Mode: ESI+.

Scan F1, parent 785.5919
147.1183 0.068
161.9980 0.073
163.1485 0.099 "C12H19+"
195.1351 0.076
229.1993 0.070
233.1593 0.076
235.1700 0.107 "C15H23O2+"
266.9838 0.073
299.1327 0.086
357.2799 1.000 "C24H37O2+"
358.2813 0.325
359.2852 0.211
375.2952 0.122
406.0211 0.096
456.1810 0.076
458.9266 0.070
494.3034 0.086
522.2064 0.094
569.1826 0.078
605.2288 0.078
725.8702 0.078
745.0871 0.122
Annotation: Composition C48H81O8+; not identified further. (p = 0.96). RT = 310 s

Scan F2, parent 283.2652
81.0688 0.203 "C6H9+"
85.1015 0.234 "C6H13+"
95.0844 0.145 "C7H11+"
97.0640 0.158 "C6H9O+"
97.1021 0.183 "C7H13+"
111.0833 0.183
123.1158 0.313 "C9H15+"
125.1352 0.189
129.0931 0.230
135.1211 0.332
137.1337 0.255 "C10H17+"
143.1050 0.181
149.1306 0.197
153.1297 0.241
163.1488 0.247
171.1387 0.172 "C10H19O2+"
195.1749 0.380 "C13H23O+"
199.2102 0.160
247.2415 0.711 "C18H31+"
254.1426 0.378
265.2537 1.000 "C18H33O+"
266.2586 0.176
Annotation: Composition C18H35O2+; not identified further. (p = 0.97). RT = 453 s

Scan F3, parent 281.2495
81.0707 0.321 "C6H9+"
83.0863 0.255 "C6H11+"
95.0864 0.183 "C7H11+"
97.1016 0.350 "C7H13+"
107.0858 0.157 "C8H11+"
109.1028 0.159
111.1180 0.171 "C8H15+"
119.0872 0.108
121.0999 0.086
123.1191 0.264
133.1034 0.156
137.1355 0.071
141.1287 1.000 "C9H17O+"
142.1337 0.083
147.1171 0.068 "C11H15+"
169.1604 0.091
245.2271 0.200 "C18H29+"
246.2337 0.094
253.2537 0.374 "C17H33O+"
254.2581 0.109
263.2390 0.137 "C18H31O+"
281.2509 0.256 "precursor"
Annotation: Composition C18H33O2+; not identified further. (p = 1.00). RT = 390 s

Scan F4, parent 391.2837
107.0884 0.078
143.0906 0.078
145.1001 0.081 "C11H13+"
147.1174 0.135 "C11H15+"
159.1212 0.073
161.1308 0.087
162.1328 0.070
180.1061 0.079
201.1621 0.151
207.1387 0.073 "C13H19O2+"
213.1622 0.070 "C16H21+"
215.1798 0.120 "C16H23+"
245.1085 0.076
309.2516 0.088
327.2722 0.239
328.2776 0.157
337.2548 0.180 "C24H33O+"
355.2631 0.483 "C24H35O2+"
356.2692 0.128
373.2751 1.000 "C24H37O3+"
374.2838 0.228
391.2849 0.157 "precursor"
Annotation: Composition C24H39O4+; not identified further. (p = 1.00). RT = 285 s

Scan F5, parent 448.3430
119.0858 0.011
128.0712 0.036
159.1178 0.014
161.1324 0.057 "C12H17+"
162.1375 0.021
178.1215 0.012
199.1539 0.011
255.2128 0.012
256.2195 0.012
273.2228 0.049 "C19H29O+"
274.2230 0.015
412.3247 0.019
428.3146 0.080
429.3174 0.026
430.3324 1.000 "C27H44NO3+"
431.2826 0.019
431.3385 0.312
432.3314 0.031
448.3423 0.434 "precursor"
Annotation: Composition C27H46NO4+; not identified further. Likely class: Steroids and steroid derivatives. (p = 1.00). RT = 211 s

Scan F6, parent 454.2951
75.0507 0.049
95.0863 0.034
118.0998 0.032
125.0936 0.036
131.1421 0.039
187.1730 0.040
198.0512 0.048 "C5H13NO5P+"
216.0569 0.032
282.2916 0.041
294.9096 0.057
302.6909 0.031
311.2578 0.046 "C19H35O3+"
313.2760 1.000 "C19H37O3+"
314.2797 0.324
315.2803 0.068
328.1368 0.041
345.2022 0.042 "C14H34O7P+"
348.1778 0.032
434.0952 0.034
435.2949 0.033
452.3065 0.059
454.2965 0.033 "precursor"
Annotation: Lipid: LPE 16:0 (C21H44NO7P, [M+H]+). RT = 343 s

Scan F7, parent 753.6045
121.1046 0.034
123.1180 0.038
135.1168 0.087 "C10H15+"
149.1352 0.085
163.1494 0.037
175.1502 0.030
177.1631 0.040 "C13H21+"
191.1789 0.040 "C14H23+"
195.1375 0.051 "C12H19O2+"
203.1771 0.033
205.1624 0.042
223.1703 0.059 "C14H23O2+"
245.2241 0.035
249.1859 0.043 "C16H25O2+"
263.1976 0.047
323.2779 0.061
341.2851 0.122 "C24H37O+"
342.2899 0.043
359.2966 1.000 "C24H39O2+"
360.2588 0.028
360.3015 0.316
735.5824 0.044
Annotation: Composition C48H81O6+; not identified further. Likely class: Steroids and steroid derivatives. (p = 1.00). RT = 369 s

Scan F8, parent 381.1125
83.0854 0.020
119.9736 0.053
122.0944 0.402 "C6H13NNa+"
123.0964 0.022
140.1049 0.062 "C6H15NNaO+"
202.0522 1.000
203.0526 0.043
204.0488 0.043
220.0617 0.333 "C6H15NNaO4S+"
221.0706 0.014
243.0796 0.019
364.0725 0.010
Annotation: Composition C12H26N2NaO6S2+; not identified further. Likely class: Organic sulfuric acids and derivatives. (p = 0.96). RT = 51 s

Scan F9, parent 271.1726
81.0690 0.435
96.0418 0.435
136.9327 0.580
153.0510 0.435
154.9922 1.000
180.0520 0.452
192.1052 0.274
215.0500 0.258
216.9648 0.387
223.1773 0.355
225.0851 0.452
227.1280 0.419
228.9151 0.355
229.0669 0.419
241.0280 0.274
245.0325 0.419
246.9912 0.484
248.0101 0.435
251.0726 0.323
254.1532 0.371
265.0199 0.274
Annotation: Unassigned. RT = 110 s

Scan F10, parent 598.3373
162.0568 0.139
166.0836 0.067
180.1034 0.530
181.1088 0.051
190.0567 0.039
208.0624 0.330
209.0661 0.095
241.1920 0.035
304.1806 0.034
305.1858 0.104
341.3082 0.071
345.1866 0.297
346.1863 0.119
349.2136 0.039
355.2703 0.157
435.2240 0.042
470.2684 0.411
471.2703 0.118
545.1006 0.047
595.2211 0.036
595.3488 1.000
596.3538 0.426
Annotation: Not annotated. RT = 305 s

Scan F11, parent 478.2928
95.0846 0.089 "C7H11+"
104.1072 0.135
136.0095 0.089
140.0678 0.170
141.1012 0.103
149.0991 0.106
184.0670 0.101
216.0663 0.133 "C12H10NO3+"
221.1516 0.086
223.1879 0.079
298.0822 0.096
306.2826 0.175
337.2733 1.000 "C21H37O3+"
338.2820 0.140 "C17H41NO3P+"
339.2876 0.118 "C21H39O3+"
354.2495 0.099
443.0316 0.089
443.3462 0.099
460.2886 0.236
475.3049 0.089
476.2742 0.113
478.2923 0.879 "precursor"
Annotation: lysophosphatidylethanolamine; LPE 18:2; C23H44NO7P; [M+H]+. RT = 339 s

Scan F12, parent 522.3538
86.0943 0.086
88.0408 0.065
104.0453 0.054
104.1058 0.082 "C5H14NO+"
113.0030 0.039
129.0340 0.042 "C9H5O+"
147.0508 0.049
166.0634 0.050 "C5H13NO3P+"
184.0160 0.039
184.0744 1.000
185.0783 0.088
242.2862 0.097 "C16H36N+"
275.1593 0.044
341.3123 0.108
342.1271 0.039
433.2752 0.060
434.2653 0.051 "C21H41NO6P+"
439.3250 0.080
451.2711 0.046
487.3156 0.038
520.3439 0.040
522.3558 0.280 "precursor"
Annotation: lysophosphatidylcholine; LPC 18:1; C26H52NO7P; [M+H]+. RT = 367 s

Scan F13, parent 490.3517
121.0655 0.033 "C8H9O+"
133.1025 0.038 "C10H13+"
157.1021 0.026 "C12H13+"
161.0965 0.039 "C11H13O+"
161.1341 0.135
165.0999 0.031
173.1314 0.037 "C13H17+"
178.0890 0.031
178.1239 0.051 "C11H16NO+"
255.2110 0.086 "C19H27+"
256.2192 0.033
273.2216 0.245 "C19H29O+"
274.2173 0.028 "C18H28NO+"
383.3016 0.082
401.3072 0.039 "C26H41O3+"
412.3229 0.266 "C27H42NO2+"
413.3265 0.053
430.3326 0.515 "C27H44NO3+"
431.3382 0.208
472.3418 0.130 "C29H46NO4+"
473.3416 0.047
490.3539 1.000 "precursor"
Annotation: Composition C29H48NO5+; not identified further. Likely class: Steroids and steroid derivatives. (p = 1.00). RT = 242 s

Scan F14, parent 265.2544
81.0702 0.100 "C6H9+"
83.0864 0.092 "C6H11+"
85.0660 0.035 "C5H9O+"
95.0860 0.142 "C7H11+"
97.0661 0.045 "C6H9O+"
97.1024 0.080 "C7H13+"
107.0860 0.039 "C8H11+"
109.1015 0.095 "C8H13+"
111.1180 0.073 "C8H15+"
113.0974 0.027 "C7H13O+"
121.1015 0.113 "C9H13+"
123.1179 0.062 "C9H15+"
135.1186 0.111
137.1346 0.039
149.1344 0.086
151.1505 0.056
163.1521 0.029
177.1667 0.044
191.1822 0.027
247.2436 0.450 "C18H31+"
248.2487 0.057
265.2546 1.000 "precursor"
Annotation: Composition C18H33O+; not identified further. Likely class: Fatty Acyls. (p = 1.00). RT = 379 s

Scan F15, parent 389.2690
133.1014 0.082 "C10H13+"
145.1036 0.159
147.1171 0.259 "C11H15+"
149.1323 0.123 "C11H17+"
159.1177 0.122 "C12H15+"
165.1286 0.080 "C11H17O+"
171.1217 0.119
199.1518 0.100
213.1672 0.082
215.1815 0.082
309.2572 0.376 "C23H33+"
325.2544 0.482 "C23H33O+"
326.2625 0.132
327.2696 0.117 "C23H35O+"
337.2487 0.133
353.2419 0.089
354.2426 0.087
355.2689 0.506
371.2592 1.000 "C24H35O3+"
372.2574 0.167
373.2754 0.792
374.2814 0.097
Annotation: Composition C24H37O4+; not identified further. Likely class: Steroids and steroid derivatives. (p = 1.00). RT = 299 s.
Structure candidates for C24H36O4 [M+H]+, most likely first: 3,12-Diketocholanic acid, CC(CCC(=O)O)C1CCC2C3CCC4CC(=O)CCC4(C)C3CC(=O)C12C: 0.20 | something else: 0.80

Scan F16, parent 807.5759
357.2800 0.114 "C24H37O2+"
358.2824 0.039
413.2398 0.012
413.2693 0.018
414.2375 0.011
415.2827 1.000
416.2877 0.254
417.2874 0.042
431.2486 0.031
433.2952 0.189
434.2971 0.051
435.2999 0.018
449.2625 0.045
456.3105 0.018
467.2715 0.016
608.4236 0.119
608.9233 0.093
609.4257 0.039
609.9404 0.011
787.5255 0.014
805.5399 0.014
807.5759 0.126 "precursor"
Annotation: Composition C48H80NaO8+; not identified further. Likely class: Steroids and steroid derivatives. (p = 1.00). RT = 314 s

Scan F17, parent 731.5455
131.0023 0.011
197.1215 0.011
319.1978 0.014
337.2063 0.043
338.2096 0.011
374.2608 0.201
374.7616 0.087
375.2618 0.032
377.2682 1.000
378.2716 0.239
379.2740 0.033
551.3989 0.077 "C32H55O7+"
551.9014 0.067
552.4023 0.032
552.9033 0.011
Annotation: Composition C42H76NaO8+; not identified further. (p = 0.99). RT = 404 s

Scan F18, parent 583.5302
80.9481 0.096
101.0693 0.104
113.1319 0.108 "C8H17+"
121.1004 0.141 "C9H13+"
141.1636 0.078 "C10H21+"
181.1590 0.082 "C12H21O+"
184.8886 0.080
247.2444 0.094
265.2547 0.403 "C18H33O+"
266.2649 0.104
283.2651 1.000 "C18H35O2+"
284.2658 0.270
299.2562 0.098 "C18H35O3+"
313.0198 0.076
356.2180 0.119
431.4102 0.074 "C26H55O4+"
529.4985 0.157 "C36H65O2+"
547.5056 0.119 "C36H67O3+"
548.5003 0.076
553.3627 0.068
580.2881 0.082
581.2697 0.088
Annotation: Composition C36H71O5+; not identified further. (p = 0.92). RT = 563 s.
Structure candidates for C36H70O5 [M+H]+, most likely first: 12-(12-hydroxyoctadecanoyloxy)octadecanoic acid, CCCCCCC(O)CCCCCCCCCCC(=O)OC(CCCCCC)CCCCCCCCCCC(=O)O: 0.19 | 12-(7-hydroxyoctadecanoyloxy)octadecanoic acid, CCCCCCCCCCCC(O)CCCCCC(=O)OC(CCCCCC)CCCCCCCCCCC(=O)O: 0.08 | 2-(2-hexadecanoyloxyethoxy)ethyl hexadecanoate, CCCCCCCCCCCCCCCC(=O)OCCOCCOC(=O)CCCCCCCCCCCCCCC: 0.05 | something else: 0.68

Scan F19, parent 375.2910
93.0721 0.074
99.0832 0.079
121.0696 0.087
121.0975 0.104
135.1169 0.104 "C10H15+"
147.1182 0.245
149.1351 0.104
152.8769 0.074
161.1369 0.186
175.1490 0.319 "C13H19+"
184.0830 0.116
209.1542 0.084 "C13H21O2+"
260.9698 0.079
287.2349 0.089 "C20H31O+"
289.1003 0.079
339.1878 0.079
339.2686 0.248 "C24H35O+"
340.2733 0.161
357.2376 0.079
357.2805 1.000 "C24H37O2+"
358.2920 0.228
375.2930 0.163 "precursor"
Annotation: Composition C24H39O3+; not identified further. Likely class: Steroids and steroid derivatives. (p = 0.98). RT = 375 s

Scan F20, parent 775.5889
83.0902 0.026
223.1736 0.022
263.1986 0.027
357.2823 0.028
359.2982 0.090
360.2928 0.030
397.2371 0.025
399.2891 1.000
400.1910 0.023
400.2903 0.265
401.3056 0.025
415.2595 0.106 "C27H36NaO2+"
416.2583 0.022
433.2639 0.120
451.2831 0.022
452.2785 0.019
557.4197 0.024
557.9268 0.020
564.0300 0.020
737.0710 0.023
772.5671 0.020
773.5182 0.025
Annotation: Composition C48H80NaO6+; not identified further. (p = 1.00). RT = 368 s

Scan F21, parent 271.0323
92.0499 0.113 "C6H6N+ (piece *c1ccc(N)cc1)"
108.0451 0.177 "C6H6NO+"
109.0475 0.012
116.0281 0.048 "C3H6N3S+"
156.0120 1.000 "C6H6NO2S+ (piece *S(=O)(=O)c1ccc(N)cc1)"
157.0146 0.099
158.0088 0.030 "C6H8NS2+"
271.0327 0.522 "precursor"
Annotation: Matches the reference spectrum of sulfamethizole. Formula C9H10N4O2S2, ion [M+H]+, structure Cc1nnc(NS(=O)(=O)c2ccc(N)cc2)s1. (Benzene and substituted derivatives). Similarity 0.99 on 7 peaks. RT = 135 s

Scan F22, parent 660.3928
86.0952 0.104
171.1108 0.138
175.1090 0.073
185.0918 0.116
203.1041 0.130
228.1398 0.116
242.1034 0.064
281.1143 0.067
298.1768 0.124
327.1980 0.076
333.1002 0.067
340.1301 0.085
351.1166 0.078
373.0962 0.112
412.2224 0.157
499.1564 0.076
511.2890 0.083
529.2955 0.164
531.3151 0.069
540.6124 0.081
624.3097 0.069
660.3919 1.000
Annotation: Unassigned. RT = 177 s

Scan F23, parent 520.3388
81.0733 0.021
104.1072 0.187 "C5H14NO+"
107.0871 0.042
110.0691 0.022
125.0013 0.026
147.1201 0.026
184.0752 0.628 "C12H10NO+"
185.0803 0.044
248.9348 0.021
338.2688 0.028 "C20H36NO3+"
351.2100 0.021
388.8645 0.021
403.7948 0.023
445.0133 0.027
472.0087 0.027
473.2226 0.029
479.3229 0.028
485.0193 0.022
502.3213 0.052
518.3180 0.038
518.3559 0.030
520.3419 1.000 "precursor"
Annotation: [M+H]+ of LPC 18:2, C26H50NO7P (rule-based lipid annotation). RT = 349 s

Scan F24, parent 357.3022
79.0542 0.057 "C6H7+"
81.0712 0.081 "C6H9+"
83.0868 0.132 "C6H11+"
95.0857 0.212 "C7H11+"
97.1014 0.094 "C7H13+"
107.0863 0.092 "C8H11+"
109.1022 0.094 "C8H13+"
121.1013 0.165 "C9H13+"
123.1185 0.073
135.1190 0.216
137.1333 0.056 "C10H17+"
149.1345 0.090
163.1509 0.063
165.1639 0.056 "C12H21+"
247.2448 0.341
248.2505 0.087
265.2546 1.000 "C18H33O+"
266.2570 0.191
283.2682 0.058
339.2925 0.566
340.2993 0.128
357.3018 0.115 "precursor"
Annotation: MG 18:1, C21H40O4, [M+H]+ (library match). RT = 430 s

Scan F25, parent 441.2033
98.0319 0.015
107.0846 0.014
134.0993 0.015
141.1011 0.018
145.0300 0.212
147.0847 0.014
177.0561 1.000 "C10H9O3+"
178.0592 0.085
180.1023 0.022
247.1461 0.021 "C14H19N2O2+"
248.1244 0.020
256.0119 0.018
265.1560 0.508 "C14H21N2O3+"
266.1591 0.047
291.1383 0.048 "C20H19O2+"
294.0028 0.016
317.1509 0.023
330.1110 0.016
399.0735 0.020
417.0863 0.015
423.1780 0.018
441.2041 0.431 "precursor"
Annotation: C24H28N2O6, [M+H]+: Diferuloyl putrescine or an isomer (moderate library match). COc1cc(C=CC(=O)NCCCCNC(=O)C=Cc2ccc(O)c(OC)c2)ccc1O. Class: Benzenoids > Phenols. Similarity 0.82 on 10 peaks. RT = 208 s

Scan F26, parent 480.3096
84.9584 0.099
95.0873 0.070
103.0522 0.135
115.0555 0.101 "C9H7+"
149.0996 0.073
162.1171 0.070
192.8955 0.079
265.2557 0.082
308.2976 0.177
314.2101 0.070
339.2909 1.000 "C21H39O3+"
339.4172 0.082
340.2981 0.070
399.8104 0.085
404.1963 0.076
419.2591 0.104 "C21H40O6P+"
451.2747 0.113
452.2841 0.079
462.3100 0.284
477.2993 0.096
478.3492 0.076
480.3053 0.546 "precursor"
Annotation: Level 3: LPE 18:1 | C23H46NO7P | [M+H]+. RT = 369 s

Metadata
Species: Homo sapiens
Instrument: impact
Sample: time: day 0; extract: ethanol-water (9:1); method: C18 reverse phase, ESI positive, Maxis Impact HD; clinical group: healthy; material: feces
Project: Malawi Legume Study
Keywords: Stool, metabolomics
